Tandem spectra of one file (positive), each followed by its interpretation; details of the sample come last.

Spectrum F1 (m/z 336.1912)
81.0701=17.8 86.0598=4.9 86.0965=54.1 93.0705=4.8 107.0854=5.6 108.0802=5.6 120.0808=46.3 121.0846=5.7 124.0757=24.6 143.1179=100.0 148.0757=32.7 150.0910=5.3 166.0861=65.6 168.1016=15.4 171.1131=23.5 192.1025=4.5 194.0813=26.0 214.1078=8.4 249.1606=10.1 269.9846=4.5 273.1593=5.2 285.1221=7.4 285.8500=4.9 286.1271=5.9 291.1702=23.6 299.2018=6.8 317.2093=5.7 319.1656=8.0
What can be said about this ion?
Ion C17H26N3O4+, likely [M+H]+ of C17H25N3O4; structure open. Retention 3.0 min.
Peak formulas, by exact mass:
m/z 81.0701 C6H9+
m/z 86.0598 C4H8NO+
m/z 86.0965 C5H12N+
m/z 93.0705 C7H9+
m/z 107.0854 C8H11+
m/z 108.0802 C7H10N+
m/z 120.0808 C8H10N+
m/z 124.0757 C7H10NO+
m/z 143.1179 C7H15N2O+
m/z 148.0757 C9H10NO+
m/z 150.0910 C9H12NO+
m/z 166.0861 C9H12NO2+
m/z 168.1016 C9H14NO2+
m/z 171.1131 C8H15N2O2+
m/z 192.1025 C11H14NO2+
m/z 194.0813 C10H12NO3+
m/z 214.1078 C10H16NO4+
m/z 249.1606 C14H21N2O2+ (C3H5NO2 lost)
m/z 273.1593 C16H21N2O2+ (CH5NO2 lost)
m/z 291.1702 C16H23N2O3+ (CH3NO lost)
m/z 319.1656 C17H23N2O4+ (NH3 lost)
Structure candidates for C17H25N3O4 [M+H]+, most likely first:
Gly-Leu-Phe, CC(C)CC(NC(=O)CN)C(=O)NC(Cc1ccccc1)C(=O)O 39%
Ala-Val-Phe, CC(N)C(=O)NC(C(=O)NC(Cc1ccccc1)C(=O)O)C(C)C 11%
Leu-Gly-Phe, CC(C)CC(N)C(=O)NCC(=O)NC(Cc1ccccc1)C(=O)O 10%
Gly-Ile-Phe, CCC(C)C(NC(=O)CN)C(=O)NC(Cc1ccccc1)C(=O)O 7%
none of these 33%

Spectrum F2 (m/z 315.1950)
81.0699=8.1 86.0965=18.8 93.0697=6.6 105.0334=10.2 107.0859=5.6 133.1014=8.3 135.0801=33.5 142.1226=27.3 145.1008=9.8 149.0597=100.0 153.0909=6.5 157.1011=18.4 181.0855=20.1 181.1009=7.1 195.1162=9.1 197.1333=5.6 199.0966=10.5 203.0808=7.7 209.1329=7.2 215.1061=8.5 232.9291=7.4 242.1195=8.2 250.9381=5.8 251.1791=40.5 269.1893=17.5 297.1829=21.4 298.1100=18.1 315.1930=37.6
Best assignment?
Precursor ion composition C20H27O3+; no structure assigned. Retention 3.1 min.
Peak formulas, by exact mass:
m/z 81.0699 C6H9+
m/z 93.0697 C7H9+
m/z 105.0334 C7H5O+
m/z 107.0859 C8H11+
m/z 133.1014 C10H13+
m/z 135.0801 C9H11O+
m/z 145.1008 C11H13+
m/z 149.0597 C9H9O2+
m/z 153.0909 C9H13O2+
m/z 157.1011 C12H13+
m/z 181.0855 C10H13O3+
m/z 181.1009 C14H13+
m/z 195.1162 C15H15+
m/z 197.1333 C15H17+
m/z 209.1329 C16H17+
m/z 215.1061 C14H15O2+
m/z 251.1791 C19H23+ (CH2O2 + H2O lost)
m/z 269.1893 C19H25O+ (CH2O2 lost)
m/z 315.1930 C20H27O3+ precursor

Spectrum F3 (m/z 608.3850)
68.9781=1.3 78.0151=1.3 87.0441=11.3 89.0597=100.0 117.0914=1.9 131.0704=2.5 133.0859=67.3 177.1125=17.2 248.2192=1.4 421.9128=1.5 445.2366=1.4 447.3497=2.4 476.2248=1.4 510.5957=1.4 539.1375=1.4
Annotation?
C26H54O14, seen as [M+NH4]+; assigned to HO-PEG13-OH, OCCOCCOCCOCCOCCOCCOCCOCCOCCOCCOCCOCCOCCO. Class: Organooxygen compounds. Retention 3.1 min.
Peak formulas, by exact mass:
m/z 87.0441 C4H7O2+
m/z 89.0597 C4H9O2+ (piece *CCOCCO)
m/z 133.0859 C6H13O3+ (piece *CCOCCOCCO)
m/z 177.1125 C8H17O4+ (piece *CCOCCOCCOCCO)
Structure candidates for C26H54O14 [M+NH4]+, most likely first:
HO-PEG13-OH, OCCOCCOCCOCCOCCOCCOCCOCCOCCOCCOCCOCCOCCO 97%
none of these 3%

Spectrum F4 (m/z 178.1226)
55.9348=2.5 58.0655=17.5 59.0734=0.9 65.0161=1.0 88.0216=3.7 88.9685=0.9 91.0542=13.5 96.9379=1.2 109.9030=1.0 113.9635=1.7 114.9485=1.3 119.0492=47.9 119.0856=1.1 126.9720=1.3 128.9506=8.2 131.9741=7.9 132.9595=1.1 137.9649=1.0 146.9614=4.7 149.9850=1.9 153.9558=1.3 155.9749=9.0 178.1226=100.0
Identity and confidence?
Ion formula C11H16NO+; adduct and structure open. Retention 3.1 min.
Peak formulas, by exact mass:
m/z 58.0655 C3H8N+
m/z 91.0542 C7H7+ (C4H9NO lost)
m/z 119.0492 C8H7O+ (C3H9N lost)
m/z 178.1226 C11H16NO+ precursor
Structure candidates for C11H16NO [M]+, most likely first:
(2-formylphenyl)methyl-trimethylazanium, C[N+](C)(C)Cc1ccccc1C=O 28%
trimethyl(phenacyl)azanium, C[N+](C)(C)CC(=O)c1ccccc1 17%
(3-formylphenyl)methyl-trimethylazanium, C[N+](C)(C)Cc1cccc(C=O)c1 11%
(4-formylphenyl)methyl-trimethylazanium, C[N+](C)(C)Cc1ccc(C=O)cc1 7%
none of these 37%

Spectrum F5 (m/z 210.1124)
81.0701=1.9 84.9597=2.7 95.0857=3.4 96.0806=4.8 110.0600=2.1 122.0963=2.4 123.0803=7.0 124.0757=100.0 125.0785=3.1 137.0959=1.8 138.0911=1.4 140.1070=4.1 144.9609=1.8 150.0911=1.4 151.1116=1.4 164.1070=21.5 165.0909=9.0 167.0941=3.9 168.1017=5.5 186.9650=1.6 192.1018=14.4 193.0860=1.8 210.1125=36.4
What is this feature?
Ion C11H16NO3+, likely [M+H]+ of C11H15NO3; structure open. Retention 3.1 min.
Peak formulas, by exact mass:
m/z 96.0806 C6H10N+
m/z 123.0803 C8H11O+ (C3H5NO2 lost)
m/z 124.0757 C7H10NO+ (C4H6O2 lost)
m/z 140.1070 C8H14NO+ (C3H2O2 lost)
m/z 164.1070 C10H14NO+ (CH2O2 lost)
m/z 165.0909 C10H13O2+ (CH3NO lost)
m/z 168.1017 C9H14NO2+ (C2H2O lost)
m/z 192.1018 C11H14NO2+ (H2O lost)
m/z 210.1125 C11H16NO3+ precursor

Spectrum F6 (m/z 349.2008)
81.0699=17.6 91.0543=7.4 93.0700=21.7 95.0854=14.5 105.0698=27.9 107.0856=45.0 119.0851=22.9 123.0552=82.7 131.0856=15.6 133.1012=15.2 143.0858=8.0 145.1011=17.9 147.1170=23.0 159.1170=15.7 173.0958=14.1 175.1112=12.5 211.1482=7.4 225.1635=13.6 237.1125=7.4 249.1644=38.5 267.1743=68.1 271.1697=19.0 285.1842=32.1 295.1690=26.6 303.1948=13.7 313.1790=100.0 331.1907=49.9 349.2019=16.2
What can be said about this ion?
Ion formula C20H29O5+; adduct and structure open. Retention 3.1 min.
Peak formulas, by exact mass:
m/z 81.0699 C6H9+
m/z 91.0543 C7H7+
m/z 93.0700 C7H9+
m/z 95.0854 C7H11+
m/z 105.0698 C8H9+
m/z 107.0856 C8H11+
m/z 119.0851 C9H11+
m/z 131.0856 C10H11+
m/z 133.1012 C10H13+
m/z 143.0858 C11H11+
m/z 145.1011 C11H13+
m/z 147.1170 C11H15+
m/z 159.1170 C12H15+
m/z 173.0958 C12H13O+
m/z 175.1112 C12H15O+
m/z 211.1482 C16H19+
m/z 225.1635 C17H21+
m/z 237.1125 C13H17O4+
m/z 249.1644 C19H21+
m/z 267.1743 C19H23O+ (CH6O4 lost)
m/z 271.1697 C18H23O2+ (C2H6O3 lost)
m/z 285.1842 C19H25O2+ (CH2O2 + H2O lost)
m/z 295.1690 C20H23O2+ (3 H2O lost)
m/z 303.1948 C19H27O3+ (CH2O2 lost)
m/z 313.1790 C20H25O3+ (2 H2O lost)
m/z 331.1907 C20H27O4+ (H2O lost)
m/z 349.2019 C20H29O5+ precursor

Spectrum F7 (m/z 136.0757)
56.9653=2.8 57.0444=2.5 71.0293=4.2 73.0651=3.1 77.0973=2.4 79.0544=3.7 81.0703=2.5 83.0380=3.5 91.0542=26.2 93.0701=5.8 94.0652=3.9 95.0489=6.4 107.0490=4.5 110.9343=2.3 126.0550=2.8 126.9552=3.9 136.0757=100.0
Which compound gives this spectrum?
Ion formula C8H10NO+; adduct and structure open. Retention 3.1 min.
Peak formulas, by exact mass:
m/z 79.0544 C6H7+ (C2H3NO lost)
m/z 81.0703 C6H9+ (C2HNO lost)
m/z 91.0542 C7H7+ (CH3NO lost)
m/z 93.0701 C7H9+ (HNCO lost)
m/z 94.0652 C6H8N+ (C2H2O lost)
m/z 95.0489 C6H7O+ (C2H3N lost)
m/z 107.0490 C7H7O+ (CH3N lost)
m/z 136.0757 C8H10NO+ precursor

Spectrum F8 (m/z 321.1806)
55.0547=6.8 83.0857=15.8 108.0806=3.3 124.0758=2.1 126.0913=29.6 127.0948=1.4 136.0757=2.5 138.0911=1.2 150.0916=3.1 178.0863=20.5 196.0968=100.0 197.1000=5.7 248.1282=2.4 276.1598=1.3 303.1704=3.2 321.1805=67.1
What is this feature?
Best ion formula, uncertain: C17H25N2O4+. Retention 3.2 min.
Peak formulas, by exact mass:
m/z 55.0547 C4H7+
m/z 83.0857 C6H11+
m/z 126.0913 C7H12NO+
m/z 178.0863 C10H12NO2+
m/z 196.0968 C10H14NO3+
m/z 321.1805 C17H25N2O4+ precursor

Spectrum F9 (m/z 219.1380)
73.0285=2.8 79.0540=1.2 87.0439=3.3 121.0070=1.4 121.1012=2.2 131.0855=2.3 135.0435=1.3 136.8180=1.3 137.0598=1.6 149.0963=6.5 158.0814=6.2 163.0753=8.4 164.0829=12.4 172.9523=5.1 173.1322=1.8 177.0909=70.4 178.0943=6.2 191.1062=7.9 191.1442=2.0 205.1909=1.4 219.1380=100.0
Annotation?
Ion formula C14H19O2+; adduct and structure open. Retention 3.2 min.
Peak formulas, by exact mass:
m/z 73.0285 C3H5O2+
m/z 87.0439 C4H7O2+
m/z 149.0963 C10H13O+ (C4H6O lost)
m/z 163.0753 C10H11O2+ (C4H8 lost)
m/z 164.0829 C10H12O2+•
m/z 177.0909 C11H13O2+ (C3H6 lost)
m/z 191.1062 C12H15O2+ (C2H4 lost)
m/z 219.1380 C14H19O2+ precursor
Structure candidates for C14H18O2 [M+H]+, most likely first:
2,2,7,7-tetramethyl-3,6-dihydrofuro[3,2-g][1]benzofuran, CC1(C)Cc2ccc3c(c2O1)OC(C)(C)C3 23%
2,2-dimethyl-7-(2-methylprop-2-enoxy)-3H-1-benzofuran, C=C(C)COc1cccc2c1OC(C)(C)C2 17%
none of these 60%

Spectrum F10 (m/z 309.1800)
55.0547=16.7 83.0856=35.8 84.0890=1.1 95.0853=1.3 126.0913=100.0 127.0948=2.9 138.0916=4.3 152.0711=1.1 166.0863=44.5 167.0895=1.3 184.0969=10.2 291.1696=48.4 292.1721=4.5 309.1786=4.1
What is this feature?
Formula C16H24N2O4 ([M+H]+), rings plus double bonds: 6. No structure assigned. Retention 3.3 min.
Peak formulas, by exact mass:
m/z 55.0547 C4H7+
m/z 83.0856 C6H11+
m/z 126.0913 C7H12NO+
m/z 138.0916 C8H12NO+
m/z 166.0863 C9H12NO2+
m/z 184.0969 C9H14NO3+
m/z 291.1696 C16H23N2O3+ (H2O lost)
m/z 309.1786 C16H25N2O4+ precursor

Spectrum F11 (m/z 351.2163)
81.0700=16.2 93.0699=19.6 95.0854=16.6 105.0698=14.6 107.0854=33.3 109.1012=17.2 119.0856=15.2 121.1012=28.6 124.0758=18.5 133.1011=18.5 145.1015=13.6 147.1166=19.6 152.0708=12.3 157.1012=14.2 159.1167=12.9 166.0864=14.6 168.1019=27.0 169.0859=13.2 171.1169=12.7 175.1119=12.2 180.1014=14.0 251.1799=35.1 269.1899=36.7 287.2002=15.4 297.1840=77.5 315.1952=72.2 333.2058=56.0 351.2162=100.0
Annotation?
Ion C20H31O5+, likely [M+H]+ of C20H30O5; structure open. Retention 3.3 min.
Peak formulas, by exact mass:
m/z 81.0700 C6H9+
m/z 93.0699 C7H9+
m/z 95.0854 C7H11+
m/z 105.0698 C8H9+
m/z 107.0854 C8H11+
m/z 109.1012 C8H13+
m/z 119.0856 C9H11+
m/z 121.1012 C9H13+
m/z 133.1011 C10H13+
m/z 145.1015 C11H13+
m/z 147.1166 C11H15+
m/z 157.1012 C12H13+
m/z 159.1167 C12H15+
m/z 169.0859 C9H13O3+
m/z 171.1169 C13H15+
m/z 175.1119 C12H15O+
m/z 251.1799 C19H23+
m/z 269.1899 C19H25O+ (CH6O4 lost)
m/z 287.2002 C19H27O2+ (CH2O2 + H2O lost)
m/z 297.1840 C20H25O2+ (3 H2O lost)
m/z 315.1952 C20H27O3+ (2 H2O lost)
m/z 333.2058 C20H29O4+ (H2O lost)
m/z 351.2162 C20H31O5+ precursor
Structure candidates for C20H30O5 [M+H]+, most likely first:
CC12CCC(O)CC1CCC1C2C(=O)CC2(C)C1CCC2(O)C(=O)O (in silico) 7%
CC12CCC3C4(CCC5(O)CC(O)CCC35CO4)C1CCC2C(=O)O 3%
none of these 90%

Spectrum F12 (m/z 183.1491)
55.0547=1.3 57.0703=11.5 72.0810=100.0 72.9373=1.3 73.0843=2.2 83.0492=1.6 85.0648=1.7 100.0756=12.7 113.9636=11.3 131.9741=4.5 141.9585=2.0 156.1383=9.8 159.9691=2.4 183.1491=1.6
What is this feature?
Ion formula C10H19N2O+; adduct and structure open. Retention 3.3 min.
Peak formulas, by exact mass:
m/z 57.0703 C4H9+
m/z 72.0810 C4H10N+
m/z 100.0756 C5H10NO+ (C5H9N lost)
m/z 156.1383 C9H18NO+ (HCN lost)
m/z 183.1491 C10H19N2O+ precursor

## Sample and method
Source: Mus musculus
Mass spectrometer: Q Exactive
Preparation in this study: Mouse feces extracts analysed by C18 reversed-phase UHPLC on a Thermo Q Exactive, positive polarity LC-MS/MS.
Sample metadata: medium: high-fat diet; genotype: wild type; material: feces
Data set: SEED - Fpr1
Tags: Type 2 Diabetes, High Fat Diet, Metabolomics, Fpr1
